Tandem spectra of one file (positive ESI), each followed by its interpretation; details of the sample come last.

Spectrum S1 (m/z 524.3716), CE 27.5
INTENSE (50-100%): 184.073 [C5H15NO4P+]
MODERATE (10-50%): 86.097 [C5H12N+], 125.000 [C2H6O4P+]
FAINT (0-10%): 60.082 [C3H10N+], 71.074, 98.985, 104.108, 506.359, 524.370 [precursor]
Call: Lipid: LPC 18:0 (C26H54NO7P, [M+H]+).

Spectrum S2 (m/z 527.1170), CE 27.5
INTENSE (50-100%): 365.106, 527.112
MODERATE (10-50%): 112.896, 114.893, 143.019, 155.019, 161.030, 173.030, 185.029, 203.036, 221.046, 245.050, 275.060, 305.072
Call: No confident match or formula.

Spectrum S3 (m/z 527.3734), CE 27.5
INTENSE (50-100%): 527.373 [precursor]
MODERATE (10-50%): 55.055 [C4H7+], 67.055 [C5H7+], 79.055 [C6H7+], 81.071 [C6H9+], 91.055 [C7H7+], 93.071 [C7H9+], 95.086 [C7H11+], 105.070 [C8H9+], 131.086 [C10H11+], 143.085 [C11H11+], 145.101 [C11H13+], 157.102 [C12H13+], 435.327 [C30H43O2+ (loss of C3H8O3)]
Call: Ion formula C33H51O5+; adduct and structure open.

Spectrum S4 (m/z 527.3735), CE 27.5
INTENSE (50-100%): 527.373 [precursor]
MODERATE (10-50%): 67.055 [C5H7+], 79.055 [C6H7+], 81.071 [C6H9+], 91.055 [C7H7+], 93.071 [C7H9+], 95.086 [C7H11+], 105.070 [C8H9+], 119.086 [C9H11+], 131.086 [C10H11+], 143.086 [C11H11+], 145.101 [C11H13+], 157.101 [C12H13+], 435.326 [C30H43O2+ (loss of C3H8O3)]
Call: Ion formula C33H51O5+; adduct and structure open.

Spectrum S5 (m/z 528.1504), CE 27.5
INTENSE (50-100%): 147.044 [C9H7O2+]
MODERATE (10-50%): 91.055 [C7H7+], 119.049 [C8H7O+], 158.060 [C10H8NO+]
FAINT (0-10%): 81.034, 97.029 [C5H5O2+], 109.029 [C6H5O2+], 127.039 [C6H7O3+], 130.065, 165.055, 176.071, 242.082, 375.155, 395.098 [C18H19O10+ (loss of C8H7NO)]
Call: Ion formula C26H26NO11+; adduct and structure open.

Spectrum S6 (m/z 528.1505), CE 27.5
INTENSE (50-100%): 147.044 [C9H7O2+]
MODERATE (10-50%): 53.040 [C4H5+], 81.034 [C5H5O+], 87.008 [C3H3O3+], 91.055 [C7H7+], 97.029 [C5H5O2+], 109.029 [C6H5O2+], 119.050 [C8H7O+], 127.039 [C6H7O3+], 200.071 [C12H10NO2+]
FAINT (0-10%): 105.019 [C3H5O4+], 126.055 [C6H8NO2+], 144.081 [C10H10N+], 172.076 [C11H10NO+]
Call: Ion formula C26H26NO11+; adduct and structure open.

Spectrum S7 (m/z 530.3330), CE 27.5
INTENSE (50-100%): 81.034 [C5H5O+], 193.123 [C12H17O2+], 211.133 [C12H19O3+], 285.170 [C15H25O5+]
MODERATE (10-50%): 67.055 [C5H7+], 79.055 [C6H7+], 81.071 [C6H9+], 83.086 [C6H11+], 85.029 [C4H5O2+], 91.055 [C7H7+], 95.050 [C6H7O+], 105.070 [C8H9+], 267.160 [C15H23O4+], 495.297 [C27H43O8+ (loss of H2O + NH3)]
Call: Likely formula C27H44O9 ([M+NH4]+, ion C27H48NO9+).

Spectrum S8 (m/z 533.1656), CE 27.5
INTENSE (50-100%): 271.060 [C15H11O5+]
FAINT (0-10%): 83.050, 85.029, 119.049, 121.029, 145.029, 147.045, 153.018 [C7H5O4+], 191.143, 272.064, 515.157, 533.163 [precursor]
Call: Ion formula C26H29O12+; adduct and structure open.

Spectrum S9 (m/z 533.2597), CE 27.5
INTENSE (50-100%): 85.029 [C4H5O2+], 191.143 [C13H19O+]
MODERATE (10-50%): 69.034 [C4H5O+], 81.034 [C5H5O+], 97.029 [C5H5O2+], 123.081 [C8H11O+], 127.039 [C6H7O3+], 135.081 [C9H11O+], 145.050 [C6H9O4+], 165.128 [C11H17O+], 193.159 [C13H21O+], 209.154 [C13H21O2+], 271.060 [C15H11O5+], 533.260 [precursor]
Call: Ion formula C25H41O12+; adduct and structure open.

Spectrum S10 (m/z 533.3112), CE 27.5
INTENSE (50-100%): 105.070 [C8H9+], 119.086 [C9H11+], 131.086 [C10H11+], 145.101 [C11H13+], 173.133 [C13H17+], 191.143 [C13H19O+], 451.284 [C29H39O4+ (loss of CH6O4)], 469.296 [C29H41O5+ (loss of CH2O2 + H2O)]
MODERATE (10-50%): 107.086 [C8H11+], 121.065 [C8H9O+], 147.117 [C11H15+], 159.117 [C12H15+], 171.117 [C13H15+], 185.133 [C14H17+]
Call: Ion formula C30H45O8+; adduct and structure open.

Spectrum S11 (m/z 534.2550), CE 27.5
INTENSE (50-100%): 81.071 [C6H9+], 85.029 [C4H5O2+], 93.070 [C7H9+], 105.070 [C8H9+], 119.086 [C9H11+], 127.039 [C6H7O3+], 133.101 [C10H13+], 233.154 [C15H21O2+]
MODERATE (10-50%): 81.034 [C5H5O+], 97.029 [C5H5O2+], 107.086 [C8H11+], 109.029 [C6H5O2+], 187.148 [C14H19+], 287.056 [C15H11O6+]
Call: Likely formula C24H36O12 ([M+NH4]+, ion C24H40NO12+).

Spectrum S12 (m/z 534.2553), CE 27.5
INTENSE (50-100%): 85.029 [C4H5O2+], 93.071 [C7H9+], 105.070 [C8H9+], 127.039 [C6H7O3+], 233.154 [C15H21O2+]
MODERATE (10-50%): 69.034 [C4H5O+], 81.071 [C6H9+], 97.029 [C5H5O2+], 107.086 [C8H11+], 109.029 [C6H5O2+], 119.086 [C9H11+], 133.101 [C10H13+], 251.165 [C15H23O3+], 287.055 [C15H11O6+]
Call: Likely formula C24H36O12 ([M+NH4]+, ion C24H40NO12+).

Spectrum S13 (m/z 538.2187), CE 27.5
INTENSE (50-100%): 138.091 [C8H12NO+], 166.086 [C9H12NO2+], 506.193 [C27H28N3O7+ (loss of CH4O)]
MODERATE (10-50%): 96.081 [C6H10N+], 110.097 [C7H12N+], 120.081 [C8H10N+], 172.039 [C10H6NO2+], 204.066 [C11H10NO3+], 237.102 [C15H13N2O+], 265.097 [C16H13N2O2+], 293.092 [C17H13N2O3+], 325.118 [C18H17N2O4+], 341.113 [C18H17N2O5+ (loss of C10H15NO3)], 353.113 [C19H17N2O5+ (loss of C9H15NO3)]
Call: Likely formula C28H31N3O8 ([M+H]+, ion C28H32N3O8+).

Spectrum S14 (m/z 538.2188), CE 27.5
INTENSE (50-100%): 166.087 [C9H12NO2+], 172.040 [C10H6NO2+], 506.193 [C27H28N3O7+ (loss of CH4O)]
MODERATE (10-50%): 96.081 [C6H10N+], 110.097 [C7H12N+], 120.081 [C8H10N+], 138.092 [C8H12NO+], 204.066 [C11H10NO3+], 237.102 [C15H13N2O+], 265.097 [C16H13N2O2+], 293.092 [C17H13N2O3+], 325.119 [C18H17N2O4+], 341.114 [C18H17N2O5+ (loss of C10H15NO3)], 353.113 [C19H17N2O5+ (loss of C9H15NO3)]
Call: Likely formula C28H31N3O8 ([M+H]+, ion C28H32N3O8+).

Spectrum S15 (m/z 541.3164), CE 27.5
INTENSE (50-100%): 201.128 [C14H17O+], 305.138 [C17H21O5+]
MODERATE (10-50%): 91.055 [C7H7+], 105.070 [C8H9+], 107.086 [C8H11+], 119.086 [C9H11+], 131.086 [C10H11+], 133.101 [C10H13+], 145.101 [C11H13+], 159.080 [C11H11O+], 161.096 [C11H13O+], 173.096 [C12H13O+], 203.143 [C14H19O+], 215.143 [C15H19O+]
Call: The ion is best explained as C32H45O7+.

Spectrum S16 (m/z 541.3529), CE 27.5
INTENSE (50-100%): 541.352 [precursor]
MODERATE (10-50%): 55.055 [C4H7+], 67.055 [C5H7+], 79.055 [C6H7+], 81.071 [C6H9+], 91.055 [C7H7+], 93.071 [C7H9+], 95.086 [C7H11+], 105.071 [C8H9+], 119.086 [C9H11+], 129.070 [C10H9+], 131.086 [C10H11+], 145.101 [C11H13+], 523.341
Call: Ion formula C33H49O6+; adduct and structure open.

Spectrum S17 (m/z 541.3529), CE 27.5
INTENSE (50-100%): 541.353 [precursor]
MODERATE (10-50%): 55.055 [C4H7+], 67.055 [C5H7+], 79.055 [C6H7+], 81.071 [C6H9+], 91.055 [C7H7+], 93.071 [C7H9+], 97.102 [C7H13+], 105.070 [C8H9+], 119.086 [C9H11+], 129.070 [C10H9+], 131.086 [C10H11+], 143.086 [C11H11+], 523.339
Call: Ion formula C33H49O6+; adduct and structure open.

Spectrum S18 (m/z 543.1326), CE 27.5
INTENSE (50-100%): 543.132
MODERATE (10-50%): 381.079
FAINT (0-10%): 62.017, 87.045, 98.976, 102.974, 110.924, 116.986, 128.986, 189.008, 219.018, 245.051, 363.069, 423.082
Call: No annotation.

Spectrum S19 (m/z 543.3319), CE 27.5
INTENSE (50-100%): 543.332 [precursor]
MODERATE (10-50%): 95.086 [C7H11+], 105.070 [C8H9+], 107.086 [C8H11+], 119.086 [C9H11+], 135.081 [C9H11O+], 161.096 [C11H13O+], 203.143 [C14H19O+], 499.342 [C31H47O5+ (loss of CO2)]
FAINT (0-10%): 93.070 [C7H9+], 133.101 [C10H13+], 145.101 [C11H13+], 175.112 [C12H15O+], 217.159 [C15H21O+]
Call: Likely formula C32H46O7 ([M+H]+, ion C32H47O7+).

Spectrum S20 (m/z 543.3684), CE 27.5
INTENSE (50-100%): 543.369 [precursor]
MODERATE (10-50%): 55.055 [C4H7+], 67.055 [C5H7+], 79.055 [C6H7+], 81.071 [C6H9+], 91.055 [C7H7+], 93.071 [C7H9+], 95.086 [C7H11+], 105.070 [C8H9+], 107.086 [C8H11+], 119.086 [C9H11+], 131.086 [C10H11+], 145.101 [C11H13+], 525.358 [C33H49O5+ (loss of H2O)]
Call: Ion formula C33H51O6+; adduct and structure open.

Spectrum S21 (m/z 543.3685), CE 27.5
INTENSE (50-100%): 93.071 [C7H9+], 163.112 [C11H15O+], 227.128 [C12H19O4+]
MODERATE (10-50%): 67.055 [C5H7+], 79.055 [C6H7+], 81.071 [C6H9+], 91.055 [C7H7+], 95.086 [C7H11+], 105.070 [C8H9+], 107.086 [C8H11+], 121.102 [C9H13+], 135.117 [C10H15+], 145.101 [C11H13+], 543.368 [precursor]
Call: Ion formula C33H51O6+; adduct and structure open.

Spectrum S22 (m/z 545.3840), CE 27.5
INTENSE (50-100%): 67.055 [C5H7+], 79.055 [C6H7+], 81.071 [C6H9+], 527.373 [C33H51O5+ (loss of H2O)], 545.384 [precursor]
MODERATE (10-50%): 55.055 [C4H7+], 91.055 [C7H7+], 93.070 [C7H9+], 95.086 [C7H11+], 105.070 [C8H9+], 107.086 [C8H11+], 109.102 [C8H13+], 119.086 [C9H11+], 131.086 [C10H11+]
Call: Ion formula C33H53O6+; adduct and structure open.

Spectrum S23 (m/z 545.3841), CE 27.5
INTENSE (50-100%): 67.055 [C5H7+], 79.055 [C6H7+], 81.071 [C6H9+], 91.055 [C7H7+], 93.071 [C7H9+], 545.384 [precursor]
MODERATE (10-50%): 55.055 [C4H7+], 81.034 [C5H5O+], 95.086 [C7H11+], 105.070 [C8H9+], 107.086 [C8H11+], 119.086 [C9H11+], 193.123 [C12H17O2+], 211.133 [C12H19O3+]
Call: Ion formula C33H53O6+; adduct and structure open.

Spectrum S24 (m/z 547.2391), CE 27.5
INTENSE (50-100%): 85.029 [C4H5O2+], 123.081 [C8H11O+], 165.091 [C10H13O2+], 223.133 [C13H19O3+]
MODERATE (10-50%): 69.034 [C4H5O+], 97.029 [C5H5O2+], 121.065 [C8H9O+], 127.039 [C6H7O3+], 145.050 [C6H9O4+], 149.096 [C10H13O+], 177.128 [C12H17O+], 205.123 [C13H17O2+], 207.138 [C13H19O2+], 385.186 [C19H29O8+ (loss of C6H10O5)]
Call: Ion formula C25H39O13+; adduct and structure open.

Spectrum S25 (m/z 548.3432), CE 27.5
INTENSE (50-100%): 67.055 [C5H7+], 81.071 [C6H9+], 95.086 [C7H11+], 245.227 [C18H29+], 263.237 [C18H31O+], 337.274 [C21H37O3+]
MODERATE (10-50%): 69.071 [C5H9+], 79.055 [C6H7+], 83.086 [C6H11+], 91.055 [C7H7+], 93.071 [C7H9+], 109.102 [C8H13+], 121.102 [C9H13+], 123.117 [C9H15+]
Call: Likely formula C27H46O10 ([M+NH4]+, ion C27H50NO10+). Class: Fatty Acyls.
Ranked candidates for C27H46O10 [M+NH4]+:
  CCCCCC=CCC=CCCCCCCCC(=O)OCC(O)COC1OC(C(=O)O)C(O)C(O)C1O 0.20
  something else 0.80

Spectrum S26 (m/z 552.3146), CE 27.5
INTENSE (50-100%): 86.097 [C5H12N+], 110.072 [C5H8N3+], 156.077 [C6H10N3O2+]
MODERATE (10-50%): 269.161 [C12H21N4O3+], 284.161 [C13H22N3O4+], 552.314 [precursor]
FAINT (0-10%): 69.071 [C5H9+], 83.061, 95.061, 114.055 [C5H8NO2+], 143.118 [C7H15N2O+], 171.076, 256.166 [C12H22N3O3+], 397.246
Call: Likely formula C25H41N7O7 ([M+H]+, ion C25H42N7O7+). Class: Polypeptides.

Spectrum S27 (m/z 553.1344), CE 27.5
INTENSE (50-100%): 271.060 [C15H11O5+]
MODERATE (10-50%): 121.029 [C7H5O2+]
FAINT (0-10%): 119.050, 145.029, 153.018 [C7H5O4+], 265.071, 272.063
Call: Ion formula C28H25O12+; adduct and structure open. Class: Flavonoids.

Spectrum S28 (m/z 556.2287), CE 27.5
INTENSE (50-100%): 138.092 [C8H12NO+], 166.087 [C9H12NO2+], 172.040 [C10H6NO2+], 204.066 [C11H10NO3+], 492.177 [C26H26N3O7+ (loss of C2H8O2)]
MODERATE (10-50%): 96.081 [C6H10N+], 108.081 [C7H10N+], 110.097 [C7H12N+], 120.081 [C8H10N+], 265.097 [C16H13N2O2+], 325.118 [C18H17N2O4+], 359.124 [C18H19N2O6+ (loss of C10H15NO3)], 506.193 [C27H28N3O7+ (loss of CH6O2)], 524.203 [C27H30N3O8+ (loss of CH4O)]
Call: Likely formula C28H33N3O9 ([M+H]+, ion C28H34N3O9+).

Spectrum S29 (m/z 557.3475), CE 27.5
INTENSE (50-100%): 81.071 [C6H9+], 95.086 [C7H11+], 105.070 [C8H9+], 107.086 [C8H11+], 109.102 [C8H13+], 119.086 [C9H11+], 121.101 [C9H13+], 133.101 [C10H13+], 145.101 [C11H13+], 187.148 [C14H19+], 189.164 [C14H21+], 201.164 [C15H21+], 407.331 [C29H43O+ (loss of C4H6O6)], 453.337 [C30H45O3+ (loss of C3H4O4)]
Call: Ion formula C33H49O7+; adduct and structure open. Class: Prenol lipids.

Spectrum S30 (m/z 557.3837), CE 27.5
INTENSE (50-100%): 539.374 [C34H51O5+ (loss of H2O)], 557.385 [precursor]
MODERATE (10-50%): 67.055 [C5H7+], 79.055 [C6H7+], 81.071 [C6H9+], 91.055 [C7H7+], 93.070 [C7H9+], 95.086 [C7H11+], 105.070 [C8H9+], 119.086 [C9H11+], 131.086 [C10H11+], 145.101 [C11H13+], 169.101 [C13H13+], 465.337 [C31H45O3+ (loss of C3H8O3)]
Call: Ion formula C34H53O6+; adduct and structure open.

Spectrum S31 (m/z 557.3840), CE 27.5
INTENSE (50-100%): 539.374 [C34H51O5+ (loss of H2O)], 557.384 [precursor]
MODERATE (10-50%): 67.055 [C5H7+], 79.055 [C6H7+], 81.071 [C6H9+], 91.055 [C7H7+], 93.071 [C7H9+], 95.086 [C7H11+], 105.070 [C8H9+], 119.086 [C9H11+], 131.086 [C10H11+], 145.101 [C11H13+], 447.327 [C31H43O2+ (loss of C3H10O4)], 465.337 [C31H45O3+ (loss of C3H8O3)]
Call: Ion formula C34H53O6+; adduct and structure open.

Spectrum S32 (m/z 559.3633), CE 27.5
INTENSE (50-100%): 67.055 [C5H7+], 79.055 [C6H7+], 81.071 [C6H9+], 91.055 [C7H7+], 93.071 [C7H9+], 105.070 [C8H9+], 541.353 [C33H49O6+ (loss of H2O)], 559.363 [precursor]
MODERATE (10-50%): 55.055 [C4H7+], 95.086 [C7H11+], 117.070 [C9H9+], 119.086 [C9H11+], 131.086 [C10H11+], 145.101 [C11H13+]
Call: Ion formula C33H51O7+; adduct and structure open.

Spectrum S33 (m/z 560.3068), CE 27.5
INTENSE (50-100%): 79.055 [C6H7+], 93.070 [C7H9+], 107.086 [C8H11+], 277.217 [C18H29O2+]
MODERATE (10-50%): 55.055 [C4H7+], 67.055 [C5H7+], 81.071 [C6H9+], 91.055 [C7H7+], 95.086 [C7H11+], 105.070 [C8H9+], 109.101 [C8H13+], 121.101 [C9H13+], 135.117 [C10H15+], 149.133 [C11H17+]
Call: Likely formula C27H42O11 ([M+NH4]+, ion C27H46NO11+).

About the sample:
Source given for the study: Perilla frutescens
Instrument: Q Exactive
Data set: Reference metabolome of Perilla frutescens, several tissues, redundant spectra removed
